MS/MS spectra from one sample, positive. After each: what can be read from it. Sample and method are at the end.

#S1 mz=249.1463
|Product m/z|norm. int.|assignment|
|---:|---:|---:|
|95.086|4|C7H11+|
|105.071|4|C8H9+|
|121.102|12|C9H13+|
|123.081|9|C8H11O+|
|124.048|4||
|124.087|9||
|125.090|7||
|131.086|5|C10H11+|
|144.983|4||
|147.117|4|C11H15+|
|149.096|5|C10H13O+|
|161.084|4||
|167.107|8|C10H15O2+|
|175.111|5|C12H15O+|
|191.107|9||
|249.146|100|C13H22NaO3+ precursor|
What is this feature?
Ion C13H22NaO3+, likely [M+Na]+ of C13H22O3; structure open. Another ion of the same compound would help confirm this. Confidence 0.92. Elutes at 195 s.

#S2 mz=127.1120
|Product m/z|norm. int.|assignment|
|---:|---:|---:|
|58.066|21||
|67.055|30|C5H7+|
|69.071|42|C5H9+|
|71.050|12|C4H7O+|
|81.071|9|C6H9+|
|84.960|17||
|100.025|11||
|101.071|9||
|105.004|9||
|109.102|100|C8H13+|
|110.105|11||
|118.035|5||
|127.112|5|C8H15O+ precursor|
What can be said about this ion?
Ion formula C8H15O+; adduct and structure open. Confidence 1.00. Elutes at 171 s.
Possible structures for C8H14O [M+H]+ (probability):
sulcatone, CC(=O)CCC=C(C)C (0.17)
5-Octen-2-one, CCC=CCCC(C)=O (0.05)
5-Methyl-5-hepten-2-one, CC=C(C)CCC(C)=O (0.05)
not listed (0.73)

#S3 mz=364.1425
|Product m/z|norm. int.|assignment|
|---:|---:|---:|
|76.022|23|C2H6NS+|
|91.888|9||
|109.029|6|C6H5O2+|
|119.086|6|C9H11+|
|122.027|100|C3H8NO2S+|
|132.011|7|C4H6NO2S+|
|133.101|9|C10H13+|
|137.046|22||
|151.112|7|C10H15O+|
|156.012|14|C6H6NO2S+|
|161.096|18|C11H13O+|
|179.107|7|C11H15O2+|
|189.091|15|C12H13O2+|
|194.115|57||
|202.017|18|C7H8NO4S+|
|207.101|8|C12H15O3+|
|225.112|44|C12H17O4+|
|226.115|7||
|227.897|6||
|229.090|32|C11H17O3S+|
|243.122|7||
|257.084|8|C12H17O4S+|
|282.116|42|C14H20NO3S+|
|300.127|8|C14H22NO4S+|
|318.139|6|C14H24NO5S+|
|328.122|17|C15H22NO5S+|
|357.667|6||
|364.142|29|C15H26NO7S+ precursor|
Annotation?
Ion C15H26NO7S+, likely [M+H]+ of C15H25NO7S; structure open. Confidence 0.94. Elutes at 162 s.

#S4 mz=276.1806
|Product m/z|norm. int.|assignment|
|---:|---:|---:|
|57.931|5||
|62.940|5||
|69.034|5|C4H5O+|
|71.050|6|C4H7O+|
|85.046|5||
|90.977|6||
|91.888|9||
|97.065|11|C6H9O+|
|97.136|5||
|99.045|100|C5H7O2+|
|104.013|5||
|106.052|7||
|107.086|35|C8H11+|
|109.101|5|C8H13+|
|116.938|5||
|121.102|6|C9H13+|
|124.053|5||
|125.096|84|C8H13O+|
|126.100|9||
|127.881|5||
|141.055|8|C7H9O3+|
|143.107|30|C8H15O2+|
|150.945|6||
|211.856|5||
|213.922|7||
|226.845|5||
|241.144|25|C13H21O4+|
|259.094|8||
What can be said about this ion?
Ion C13H26NO5+, likely [M+NH4]+ of C13H22O5; structure open. Confidence 0.94. Elutes at 163 s.

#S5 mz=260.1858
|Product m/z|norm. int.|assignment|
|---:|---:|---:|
|71.050|10|C4H7O+|
|81.070|8|C6H9+|
|90.977|17||
|93.070|4|C7H9+|
|95.086|6|C7H11+|
|99.045|12|C5H7O2+|
|99.081|10|C6H11O+|
|107.086|9|C8H11+|
|109.102|12|C8H13+|
|113.060|5|C6H9O2+|
|127.075|8|C7H11O2+|
|137.096|26|C9H13O+|
|147.117|6|C11H15+|
|149.024|7||
|149.096|13|C10H13O+|
|163.112|5|C11H15O+|
|165.127|7|C11H17O+|
|167.107|6|C10H15O2+|
|183.138|4|C11H19O2+|
|189.127|10|C13H17O+|
|192.069|5||
|194.966|5||
|196.151|5||
|207.138|100|C13H19O2+|
|208.142|21||
|225.149|90|C13H21O3+|
|226.152|9||
|240.980|5||
What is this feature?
Ion C13H26NO4+, likely [M+NH4]+ of C13H22O4; structure open. Confidence 0.97. Elutes at 179 s.

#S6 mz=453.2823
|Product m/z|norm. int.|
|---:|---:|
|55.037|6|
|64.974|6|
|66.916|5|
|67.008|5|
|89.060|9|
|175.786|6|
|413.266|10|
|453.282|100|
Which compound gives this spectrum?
Unknown. Elutes at 196 s.

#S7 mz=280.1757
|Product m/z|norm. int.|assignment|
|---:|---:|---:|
|55.055|11|C4H7+|
|71.955|8||
|82.945|10||
|90.977|51||
|91.888|15||
|95.086|8|C7H11+|
|97.102|25|C7H13+|
|99.045|18|C5H7O2+|
|113.060|30|C6H9O2+|
|125.096|29|C8H13O+|
|149.024|44||
|163.075|9|C10H11O2+|
|171.101|22|C9H15O3+|
|189.112|34|C9H17O4+|
|190.116|10||
|219.056|19||
|220.061|14||
|227.128|100|C12H19O4+|
|228.131|11||
|245.138|94|C12H21O5+|
Annotation?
Ion C12H26NO6+, likely [M+NH4]+ of C12H22O6; structure open. Confidence 0.94. Elutes at 177 s.

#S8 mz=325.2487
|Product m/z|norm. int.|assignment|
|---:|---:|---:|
|109.102|11|C8H13+|
|154.123|100|C9H16NO+|
|155.126|10||
|171.149|67|C9H19N2O+|
|172.153|8||
|325.249|7|C18H33N2O3+ precursor|
What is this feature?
Ion C18H33N2O3+, likely [M+H]+ of C18H32N2O3; structure open. Confidence 0.84. Elutes at 196 s.

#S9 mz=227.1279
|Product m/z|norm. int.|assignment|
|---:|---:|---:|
|55.055|9|C4H7+|
|67.055|11|C5H7+|
|69.034|3|C4H5O+|
|69.071|2|C5H9+|
|79.055|5|C6H7+|
|81.071|5|C6H9+|
|83.086|7|C6H11+|
|84.960|3||
|90.977|9||
|93.070|5|C7H9+|
|97.102|30|C7H13+|
|98.105|3||
|107.086|11|C8H11+|
|109.102|8|C8H13+|
|123.081|2|C8H11O+|
|125.096|41|C8H13O+|
|126.100|4||
|135.081|5|C9H11O+|
|143.106|2|C8H15O2+|
|144.992|4||
|153.091|3|C9H13O2+|
|163.003|5||
|171.102|12|C9H15O3+|
|172.105|2||
|189.112|20|C9H17O4+|
|190.116|2||
|209.154|2||
|227.128|100|C12H19O4+ precursor|
Identity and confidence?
Ion formula C12H19O4+; adduct and structure open. May be an in-source fragment. Confidence 1.00. Elutes at 175 s.

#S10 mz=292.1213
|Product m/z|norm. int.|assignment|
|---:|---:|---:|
|67.055|4|C5H7+|
|71.086|16|C5H11+|
|76.022|12|C2H6NS+|
|79.055|6|C6H7+|
|93.070|8|C7H9+|
|99.044|15|C5H7O2+|
|99.081|27|C6H11O+|
|105.001|6|C3H5O2S+|
|107.086|24|C8H11+|
|111.044|6|C6H7O2+|
|117.070|7|C9H9+|
|122.027|100|C3H8NO2S+|
|125.096|5|C8H13O+|
|132.012|13|C4H6NO2S+|
|135.081|29|C9H11O+|
|153.091|25|C9H13O2+|
|171.102|37|C9H15O3+|
|175.079|4|C8H15O2S+|
|203.074|53|C9H15O3S+|
|204.077|6||
|228.105|11|C11H18NO2S+|
|274.111|24|C12H20NO4S+|
|292.121|21|C12H22NO5S+ precursor|
What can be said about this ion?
Ion C12H22NO5S+, likely [M+H]+ of C12H21NO5S; structure open. Confidence 0.99. Elutes at 165 s.

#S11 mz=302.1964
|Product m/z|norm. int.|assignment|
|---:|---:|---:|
|93.071|4|C7H9+|
|97.065|5|C6H9O+|
|99.045|5|C5H7O2+|
|121.102|7|C9H13+|
|123.081|5|C8H11O+|
|139.112|5|C9H15O+|
|149.096|5|C10H13O+|
|167.106|6|C10H15O2+|
|189.128|4|C13H17O+|
|191.106|8|C12H15O2+|
|207.138|7|C13H19O2+|
|209.117|75|C12H17O3+|
|210.121|13||
|231.138|6|C15H19O2+|
|249.149|20|C15H21O3+|
|251.164|6||
|267.159|100|C15H23O4+|
|268.163|18||
Which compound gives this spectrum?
Ion C15H28NO5+, likely [M+NH4]+ of C15H24O5; structure open. Confidence 0.97. Elutes at 179 s.

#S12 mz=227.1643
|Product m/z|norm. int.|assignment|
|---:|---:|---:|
|69.034|6|C4H5O+|
|71.050|16|C4H7O+|
|85.065|6|C5H9O+|
|93.070|9|C7H9+|
|95.086|7|C7H11+|
|97.065|5|C6H9O+|
|99.045|13|C5H7O2+|
|99.081|19|C6H11O+|
|107.086|10|C8H11+|
|109.065|4|C7H9O+|
|109.102|100|C8H13+|
|110.105|9||
|119.086|4|C9H11+|
|121.101|9|C9H13+|
|123.081|27|C8H11O+|
|123.117|6|C9H15+|
|125.096|6|C8H13O+|
|127.076|9|C7H11O2+|
|127.112|30|C8H15O+|
|133.101|12|C10H13+|
|149.133|12|C11H17+|
|151.112|51|C10H15O+|
|152.115|6||
|167.143|6|C11H19O+|
|169.122|11|C10H17O2+|
|173.133|11|C13H17+|
|191.143|13|C13H19O+|
|209.154|25|C13H21O2+|
What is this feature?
Ion formula C13H23O3+; adduct and structure open. Confidence 1.00. Elutes at 168 s.

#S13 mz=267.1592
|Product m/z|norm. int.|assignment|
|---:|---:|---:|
|93.070|6|C7H9+|
|99.045|7|C5H7O2+|
|101.060|10|C5H9O2+|
|107.086|5|C8H11+|
|109.101|4|C8H13+|
|121.101|14|C9H13+|
|123.081|7|C8H11O+|
|125.060|12|C7H9O2+|
|131.086|4|C10H11+|
|139.112|6|C9H15O+|
|149.096|12|C10H13O+|
|163.112|5|C11H15O+|
|167.107|10|C10H15O2+|
|171.117|4|C13H15+|
|189.127|8|C13H17O+|
|191.107|13|C12H15O2+|
|197.117|7|C11H17O3+|
|207.138|6|C13H19O2+|
|209.117|100|C12H17O3+|
|210.121|13||
|231.138|8|C15H19O2+|
|249.148|24|C15H21O3+|
|250.152|5||
|267.159|47|C15H23O4+ precursor|
Identity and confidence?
Ion formula C15H23O4+; adduct and structure open. Confidence 1.00. Elutes at 180 s.

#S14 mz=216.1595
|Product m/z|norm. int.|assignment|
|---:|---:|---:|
|69.071|11|C5H9+|
|80.948|12||
|81.070|6|C6H9+|
|95.086|6|C7H11+|
|97.065|6|C6H9O+|
|107.086|7|C8H11+|
|109.102|9|C8H13+|
|135.117|26|C10H15+|
|137.096|9|C9H13O+|
|152.143|22|C10H18N+|
|153.127|13|C10H17O+|
|155.107|5|C9H15O2+|
|163.112|6|C11H15O+|
|170.154|9|C10H20NO+|
|172.133|5|C9H18NO2+|
|173.118|6|C9H17O3+|
|176.972|9||
|180.138|19|C11H18NO+|
|181.122|5|C11H17O2+|
|198.149|100|C11H20NO2+|
|199.152|12||
|200.128|13|C10H18NO3+|
What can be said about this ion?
Ion C11H22NO3+, likely [M+H]+ of C11H21NO3; structure open. Confidence 0.95. Elutes at 195 s.
Possible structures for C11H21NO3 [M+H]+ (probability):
11-amino-11-oxoundecanoic acid, NC(=O)CCCCCCCCCC(=O)O (in silico) (0.19)
11-amino-2-oxoundecanoic acid, NCCCCCCCCCC(=O)C(=O)O (0.03)
not listed (0.78)

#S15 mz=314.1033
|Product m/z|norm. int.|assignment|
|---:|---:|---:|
|53.039|2|C4H5+|
|73.029|6|C3H5O2+|
|80.055|3||
|83.951|2||
|87.045|3|C4H7O2+|
|89.060|32|C4H9O2+|
|91.888|2||
|99.045|3|C5H7O2+|
|102.068|4||
|105.034|2|C7H5O+|
|109.065|2|C7H9O+|
|124.081|3||
|125.060|3|C7H9O2+|
|133.086|18|C6H13O3+|
|144.009|29||
|149.060|17|C9H9O2+|
|151.039|2|C8H7O3+|
|155.099|3||
|177.112|4|C8H17O4+|
|193.083|11|C9H14NaO3+|
|209.118|4|C12H17O3+|
|225.056|8|C9H14NaO3S+|
|227.071|5|C9H16NaO3S+|
|253.143|3||
|269.082|8|C11H18NaO4S+|
|296.093|30|C12H19NNaO4S+|
|297.097|4||
|314.103|100|C12H21NNaO5S+ precursor|
Identity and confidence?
Ion C12H21NNaO5S+, likely [M+Na]+ of C12H21NO5S; structure open. Confidence 0.92. Elutes at 166 s.

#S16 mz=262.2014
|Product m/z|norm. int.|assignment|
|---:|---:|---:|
|71.050|8|C4H7O+|
|85.065|7|C5H9O+|
|99.045|8|C5H7O2+|
|99.081|9|C6H11O+|
|109.102|76|C8H13+|
|110.105|7||
|119.086|4|C9H11+|
|121.101|5|C9H13+|
|123.081|17|C8H11O+|
|125.096|6|C8H13O+|
|127.076|8|C7H11O2+|
|127.112|75|C8H15O+|
|128.115|9||
|133.101|7|C10H13+|
|149.133|8|C11H17+|
|151.112|28|C10H15O+|
|152.115|5||
|167.143|6|C11H19O+|
|169.122|9|C10H17O2+|
|173.133|8|C13H17+|
|191.143|18|C13H19O+|
|209.154|65|C13H21O2+|
|210.157|9||
|227.164|100|C13H23O3+|
|228.168|17||
What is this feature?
Ion C13H28NO4+, likely [M+NH4]+ of C13H24O4; structure open. Confidence 0.99. Elutes at 169 s.
Possible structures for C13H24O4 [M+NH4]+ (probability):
CC(=O)CCC(O)C1(C)CCC(C(C)(C)O)O1 (0.11)
not listed (0.89)

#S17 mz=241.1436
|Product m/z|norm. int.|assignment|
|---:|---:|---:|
|71.050|9|C4H7O+|
|99.045|100|C5H7O2+|
|100.048|7||
|107.086|30|C8H11+|
|125.096|39|C8H13O+|
|143.107|6|C8H15O2+|
|160.964|5||
Identity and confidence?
Ion formula C13H21O4+; adduct and structure open. Confidence 0.99. Elutes at 162 s.

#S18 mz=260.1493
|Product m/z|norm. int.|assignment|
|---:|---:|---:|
|71.050|6|C4H7O+|
|90.977|10||
|95.050|13|C6H7O+|
|99.045|16|C5H7O2+|
|107.086|11|C8H11+|
|123.081|10|C8H11O+|
|125.096|32|C8H13O+|
|133.101|7|C10H13+|
|143.107|37|C8H15O2+|
|144.110|7||
|147.081|12|C10H11O+|
|147.117|7|C11H15+|
|149.096|22|C10H13O+|
|161.096|16|C11H13O+|
|165.092|7|C10H13O2+|
|167.107|41|C10H15O2+|
|168.110|6||
|179.107|21|C11H15O2+|
|180.111|6||
|183.102|36|C10H15O3+|
|189.091|15|C12H13O2+|
|207.102|100|C12H15O3+|
|207.138|17||
|208.105|14||
|225.112|21|C12H17O4+|
|225.149|13||
|243.123|67|C12H19O5+|
|243.159|9||
Identity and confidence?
Ion formula C12H22NO5+; adduct and structure open. Confidence 1.00. Elutes at 165 s.

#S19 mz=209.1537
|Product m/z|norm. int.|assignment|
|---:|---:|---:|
|55.055|21|C4H7+|
|71.050|28|C4H7O+|
|81.071|24|C6H9+|
|85.065|70|C5H9O+|
|93.071|27|C7H9+|
|95.050|15|C6H7O+|
|95.086|19|C7H11+|
|99.045|100|C5H7O2+|
|99.081|67|C6H11O+|
|101.060|28|C5H9O2+|
|105.070|26|C8H9+|
|107.086|19|C8H11+|
|109.102|20|C8H13+|
|113.060|34|C6H9O2+|
|119.086|22|C9H11+|
|123.081|90|C8H11O+|
|123.117|18|C9H15+|
|125.096|40|C8H13O+|
|127.076|32|C7H11O2+|
|133.101|75|C10H13+|
|135.081|16|C9H11O+|
|149.060|16||
|151.112|60|C10H15O+|
|153.091|21|C9H13O2+|
|173.133|18|C13H17+|
|175.112|23|C12H15O+|
|193.123|23|C12H17O2+|
|209.154|16|C13H21O2+ precursor|
Which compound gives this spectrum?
Ion formula C13H21O2+; adduct and structure open. Confidence 1.00. Elutes at 162 s.

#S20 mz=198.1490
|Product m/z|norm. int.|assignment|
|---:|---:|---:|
|57.034|9|C3H5O+|
|67.055|28|C5H7+|
|69.071|15|C5H9+|
|74.097|6|C4H12N+|
|79.055|25|C6H7+|
|81.034|6|C5H5O+|
|81.071|15|C6H9+|
|83.050|11|C5H7O+|
|91.055|7|C7H7+|
|93.070|33|C7H9+|
|95.086|9|C7H11+|
|97.065|16|C6H9O+|
|97.102|6|C7H13+|
|106.992|5||
|107.086|30|C8H11+|
|109.101|6|C8H13+|
|119.086|10|C9H11+|
|121.101|17|C9H13+|
|128.951|12||
|135.117|100|C10H15+|
|136.120|14||
|145.101|16|C11H13+|
|152.143|11|C10H18N+|
|153.127|9|C10H17O+|
|158.003|6||
|163.112|18|C11H15O+|
|181.122|27|C11H17O2+|
|198.149|14|C11H20NO2+ precursor|
Identity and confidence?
Tentative composition C11H20NO2+. Confidence 0.88. Elutes at 195 s.

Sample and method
Source given for the study: Homo sapiens
MS platform: Q Exactive
Study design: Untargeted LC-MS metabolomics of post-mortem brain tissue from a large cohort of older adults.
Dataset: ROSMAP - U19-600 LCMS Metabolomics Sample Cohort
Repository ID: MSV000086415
